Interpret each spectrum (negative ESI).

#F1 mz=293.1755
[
1. 193.1604 100 = C13H21O- (C4H4O3 lost)
2. 249.1866 96 = C16H25O2- (CO2 lost)
3. 69.9077 75
4. 94.0806 60
5. 201.9196 55
]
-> Composition C17H25O4-; not identified further. Confidence 0.99. Retention 405 s. Energy setting: 30.

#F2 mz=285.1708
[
1. 59.0137 100 = C2H3O2-
2. 87.0086 37 = C3H3O3- (C12H22O2 lost)
]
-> Composition C15H25O5-; not identified further. Confidence 0.93. Retention 375 s. Energy setting: 30.

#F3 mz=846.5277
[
1. 263.2014 100 = C17H27O2-
2. 301.2171 89 = C20H29O2-
3. 277.2169 47 = C18H29O2-
4. 772.4911 38 = C44H71NO8P- (C3H6O2 lost)
5. 287.2024 35 = C19H27O2-
6. 257.2287 18
7. 224.0695 14 = C7H15NO5P-
8. 289.2183 13 = C19H29O2-
9. 275.2029 13
10. 168.0430 9 = C4H11NO4P-
11. 301.2565 8
12. 263.2364 7
13. 764.5494 6
14. 295.2295 6
15. 264.2066 6
16. 773.4993 5
17. 348.9740 5
]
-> phosphatidylcholine; PC 37:8; C45H74NO8P; [M+CH3COO]-. Retention 381 s. Energy setting: 30.

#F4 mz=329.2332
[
1. 59.0138 100 = C2H3O2-
2. 87.0085 33 = C3H3O3-
3. 143.0720 31 = C7H11O3- (C11H22O2 lost)
4. 311.2213 25
5. 73.0295 23 = C3H5O2-
6. 168.1962 21
7. 54.9630 20
8. 153.1923 20
9. 127.8653 19
]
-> Composition C18H33O5-; not identified further. Confidence 0.99. Retention 406 s. Energy setting: 30.

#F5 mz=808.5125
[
1. 301.2169 100 = C20H29O2-
2. 225.1861 65 = C14H25O2-
3. 734.4777 23 = C41H69NO8P- (C3H6O2 lost)
4. 257.2286 17
5. 450.2616 7 = C21H41NO7P-
6. 253.2192 7
7. 224.0690 7 = C7H15NO5P-
8. 302.2197 6
9. 267.2341 5
10. 378.8486 4
11. 156.9379 4
]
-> PC 14:1_20:5, C42H72NO8P, [M+CH3COO]-; phosphatidylcholine by its class-specific fragments. Retention 371 s. Energy setting: 30.

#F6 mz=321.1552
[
1. 59.0139 100 = C2H3O2-
2. 113.0608 42 = C6H9O2-
3. 234.0872 28
4. 109.1054 27
]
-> Composition C14H25O8-; not identified further. Confidence 0.92. Retention 388 s. Energy setting: 30.

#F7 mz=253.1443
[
1. 209.1546 100 = C13H21O2- (CO2 lost)
2. 151.0770 16 = C9H11O2- (C5H10O2 lost)
]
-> Composition C14H21O4-; not identified further. Confidence 0.98. Retention 357 s. Energy setting: 30.
Candidates for C14H22O4 [M-H]-, with the chance of each: C=C1C(=O)OC(CCCCCCCC)C1C(=O)O, p=0.09; not listed, p=0.91

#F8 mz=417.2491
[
1. 59.0138 100 = C2H3O2-
2. 97.0658 14 = C6H9O-
3. 57.0345 12 = C3H5O-
4. 75.0935 11
5. 171.8586 10
]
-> Composition C21H37O8-; not identified further. Confidence 0.91. Retention 398 s. Energy setting: 30.

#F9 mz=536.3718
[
1. 339.3267 100 = C22H43O2- (C5H12NO5P lost)
2. 536.3706 20 = precursor
3. 196.0386 8 = C5H11NO5P-
4. 340.3297 5
]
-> Lipid: LPE 22:0 (C27H56NO7P, [M-H]-). Retention 390 s. Energy setting: 30.

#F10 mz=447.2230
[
1. 59.0137 100 = C2H3O2-
2. 87.0088 31 = C3H3O3-
3. 209.2142 29
4. 171.8141 24
5. 396.1028 23
6. 65.8943 21
7. 158.1390 21
]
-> Composition C21H35O10-; not identified further. Confidence 0.95. Retention 398 s. Energy setting: 30.

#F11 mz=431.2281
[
1. 59.0138 100 = C2H3O2-
2. 57.0346 26 = C3H5O-
3. 87.0086 26 = C3H3O3-
4. 143.0715 23 = C7H11O3-
5. 273.3102 16
6. 59.0256 15
]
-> Tentative composition C21H35O9-. Confidence 0.85. Retention 401 s. Energy setting: 30.

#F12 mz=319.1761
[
1. 59.0138 100 = C2H3O2-
2. 87.0091 42 = C3H3O3-
3. 259.1559 27 = C13H23O5- (C2H4O2 lost)
4. 67.0582 20
5. 81.0467 19
]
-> Composition C15H27O7-; not identified further. Confidence 0.97. Retention 383 s. Energy setting: 30.

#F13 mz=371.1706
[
1. 59.0140 100 = C2H3O2-
2. 87.0089 34 = C3H3O3-
3. 174.0094 24
4. 53.9457 23
]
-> Composition C18H27O8-; not identified further. Confidence 0.91. Retention 355 s. Energy setting: 30.

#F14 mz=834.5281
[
1. 277.2172 100 = C18H29O2-
2. 275.2015 90 = C18H27O2-
3. 251.2015 64 = C16H27O2-
4. 301.2173 58 = C20H29O2-
5. 760.4919 35 = C43H71NO8P- (C3H6O2 lost)
6. 257.2274 12 = C19H29-
7. 168.0433 10 = C4H11NO4P-
8. 224.0696 8 = C7H15NO5P-
9. 761.4934 6
10. 278.2214 5
11. 476.2801 5
12. 502.2940 5 = C25H45NO7P-
13. 231.2124 5 = C17H27-
14. 276.2072 5
15. 302.2214 4
16. 203.1817 3
17. 500.2786 3
18. 252.2051 3
]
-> phosphatidylcholine; PC 36:7; C44H74NO8P; [M+CH3COO]-. Retention 388 s. Energy setting: 30.

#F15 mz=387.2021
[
1. 59.0140 100 = C2H3O2-
2. 387.2033 56 = precursor
3. 87.0086 40 = C3H3O3-
4. 97.0655 37 = C6H9O-
5. 141.0171 30
6. 71.0659 24
7. 55.9727 22
8. 92.8885 22
9. 57.0347 20 = C3H5O-
]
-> Composition C19H31O8-; not identified further. Confidence 1.00. Retention 405 s. Energy setting: 30.

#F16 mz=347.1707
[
1. 59.0138 100 = C2H3O2-
2. 57.0346 17 = C3H5O-
3. 78.0631 16
4. 178.0298 16
5. 110.9835 14
]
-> Composition C16H27O8-; not identified further. Confidence 0.93. Retention 352 s. Energy setting: 30.

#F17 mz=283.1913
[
1. 283.1948 100 = precursor
2. 57.0344 56 = C3H5O-
3. 99.0452 51 = C5H7O2- (C11H20O2 lost)
4. 83.0500 46 = C5H7O-
5. 59.0139 35 = C2H3O2-
6. 70.0384 28
7. 58.0700 27
]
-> Composition C16H27O4-; not identified further. Confidence 0.99. Retention 412 s. Energy setting: 30.

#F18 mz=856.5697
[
1. 293.2116 100 = C18H29O3-
2. 281.2483 43 = C18H33O2-
3. 782.5317 34 = C43H77NO9P- (C3H6O2 lost)
4. 295.2281 29 = C18H31O3-
5. 279.2337 21 = C18H31O2-
6. 307.2280 12 = C19H31O3-
7. 737.4906 9 = C45H70O6P- (CH13NO5 lost)
8. 506.3245 9 = C25H49NO7P-
9. 366.3237 8
10. 570.6866 8
11. 796.5555 8
12. 277.2185 8
13. 631.5721 7
]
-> [M+CH3COO]- of PC 36:4;O, C44H80NO9P. Confidence 0.94. Retention 369 s. Energy setting: 30.

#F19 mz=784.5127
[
1. 275.2015 100 = C18H27O2-
2. 227.2015 51 = C14H27O2-
3. 710.4738 25
4. 452.2797 14
5. 529.7589 8
6. 697.5217 8
7. 529.3738 7
8. 277.2193 7
]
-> Lipid: PC 14:0_18:4 (C40H72NO8P, [M+CH3COO]-). Retention 411 s. Energy setting: 30.

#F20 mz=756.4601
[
1. 301.2167 100 = C20H29O2-
2. 275.2014 63 = C18H27O2-
3. 257.2275 23 = C19H29-
4. 302.2226 13
5. 140.0123 10 = C2H7NO4P-
6. 303.2326 8 = C20H31O2-
7. 756.4565 7 = precursor
8. 304.2378 7
9. 276.2072 6
10. 196.0387 6 = C5H11NO5P-
11. 231.2121 6 = C17H27-
12. 295.2282 6 = C18H31O3-
13. 121.1302 5
14. 467.2878 5
15. 129.8575 5
]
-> Level 3: PE 18:4_20:5 | C43H68NO8P | [M-H]-. Retention 387 s. Energy setting: 30.

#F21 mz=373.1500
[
1. 59.0138 100 = C2H3O2-
2. 87.0088 31 = C3H3O3-
3. 113.0608 26 = C6H9O2-
4. 297.0352 14
]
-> Composition C17H25O9-; not identified further. Confidence 0.90. Retention 390 s. Energy setting: 30.

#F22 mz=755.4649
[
1. 303.2330 100 = C20H31O2-
2. 301.2174 78 = C20H29O2-
3. 257.2279 14 = C19H29-
4. 110.9853 14 = CH4O4P-
5. 471.2480 8
6. 167.0111 8 = C4H8O5P-
7. 259.2439 7 = C19H31-
8. 755.4691 5 = precursor
9. 304.2364 5
10. 302.2214 5
11. 293.2133 4
12. 469.2347 4
13. 203.1816 3
]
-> Ion C44H68O8P-, likely [M-H]- of C44H69O8P; structure open. Likely class: Glycerophospholipids. Confidence 0.99. Retention 412 s. Energy setting: 30.
Candidates for C44H69O8P [M-H]-, with the chance of each: CCC=CCC=CCC=CCC=CCC=CCCCC(=O)OC(COC(=O)CCCC=CCC=CCC=CCC=CCCCCC)COP(=O)(O)OC (in silico), p=0.15; not listed, p=0.85

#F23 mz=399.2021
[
1. 59.0137 100 = C2H3O2-
2. 87.0089 24 = C3H3O3-
3. 191.8490 22
4. 56.0649 22
]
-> Composition C20H31O8-; not identified further. Confidence 0.93. Retention 349 s. Energy setting: 30.

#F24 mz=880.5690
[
1. 281.2480 100 = C18H33O2-
2. 806.5366 60
3. 317.2127 35 = C20H29O3-
4. 506.3254 30 = C25H49NO7P-
5. 115.0402 19 = C5H7O3-
6. 299.2039 14
7. 255.2125 12 = C19H27-
8. 391.3296 12
9. 113.9566 12
10. 257.0242 11
11. 149.1036 10
]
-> Ion C48H83NO11P-, likely [M+CH3COO]- of C46H80NO9P; structure open. Likely class: Glycerophospholipids. Confidence 0.99. Retention 408 s. Energy setting: 30.

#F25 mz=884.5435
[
1. 301.2173 100 = C20H29O2-
2. 257.2274 19 = C19H29-
3. 810.5078 15 = C47H73NO8P- (C3H6O2 lost)
4. 526.2938 8 = C27H45NO7P-
5. 302.2206 7
6. 168.0430 5 = C4H11NO4P-
7. 224.0692 4
8. 203.1805 3
]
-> Fragments are those of a phosphatidylcholine. Mass fits PC 20:5_20:5, C48H76NO8P, as [M+CH3COO]-. Retention 397 s. Energy setting: 30.

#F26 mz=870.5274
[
1. 301.2173 100 = C20H29O2-
2. 257.2267 19 = C19H29-
3. 810.5111 10
4. 295.2668 6
5. 526.2960 6
6. 224.0702 5 = C7H15NO5P-
7. 168.0448 5 = C11H6NO-
8. 294.1418 5
9. 136.9560 4
10. 112.0220 4
]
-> Head-group and chain ions give phosphatidylcholine: PC 20:5_20:5, C48H76NO8P, [M+HCOO]-. Retention 393 s. Energy setting: 30.

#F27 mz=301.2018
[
1. 59.0138 100 = C2H3O2-
2. 87.0088 37 = C3H3O3-
3. 301.2047 34 = precursor
4. 65.0222 21
]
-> Composition C16H29O5-; not identified further. Confidence 0.96. Retention 360 s. Energy setting: 30.

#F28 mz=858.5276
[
1. 275.2017 100 = C18H27O2-
2. 301.2175 80 = C20H29O2-
3. 784.4932 21 = C45H71NO8P- (C3H6O2 lost)
4. 257.2274 15 = C19H29-
5. 168.0432 8 = C4H11NO4P-
6. 500.2784 7 = C25H43NO7P-
7. 302.2211 6
8. 276.2054 6
9. 231.2119 6 = C17H27-
10. 526.2930 6 = C27H45NO7P-
11. 224.0694 5 = C7H15NO5P-
12. 785.4981 4
13. 203.1802 3
]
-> Fragments are those of a phosphatidylcholine. Mass fits PC 18:4_20:5, C46H74NO8P, as [M+CH3COO]-. Retention 365 s. Energy setting: 30.

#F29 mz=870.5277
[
1. 287.2017 100 = C19H27O2-
2. 301.2173 100 = C20H29O2-
3. 796.4927 28 = C46H71NO8P- (C3H6O2 lost)
4. 243.2118 22 = C18H27-
5. 257.2274 18 = C19H29-
6. 168.0430 11 = C4H11NO4P-
7. 224.0694 9 = C7H15NO5P-
8. 526.2941 8 = C27H45NO7P-
9. 288.2051 7
10. 512.2779 7 = C26H43NO7P-
11. 302.2206 6
12. 797.4963 4
13. 189.1648 4 = C14H21-
]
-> PC 19:5_20:5, C47H74NO8P, [M+CH3COO]-; phosphatidylcholine by its class-specific fragments. Chain lengths come from the fragments; sn-positions and double-bond positions are open. Retention 361 s. Energy setting: 30.

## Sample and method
Source: Caenorhabditis elegans
Mass spectrometer: Thermo Orbitrap ID-X Tribrid
Sample metadata: time: day 1 adult; method: negative mode lipidomics, C18; material: whole worms (day 1 adults); medium: NGM plates with OP50, 51 mM NaCl; genotype: osm-8(dr170) ptr-23(dr180) double mutant; chromatography: Reversed phase; Thermo Accucore Vanquish C18+ UHPLC (100 x 2.1mm, 1.5um)
Project: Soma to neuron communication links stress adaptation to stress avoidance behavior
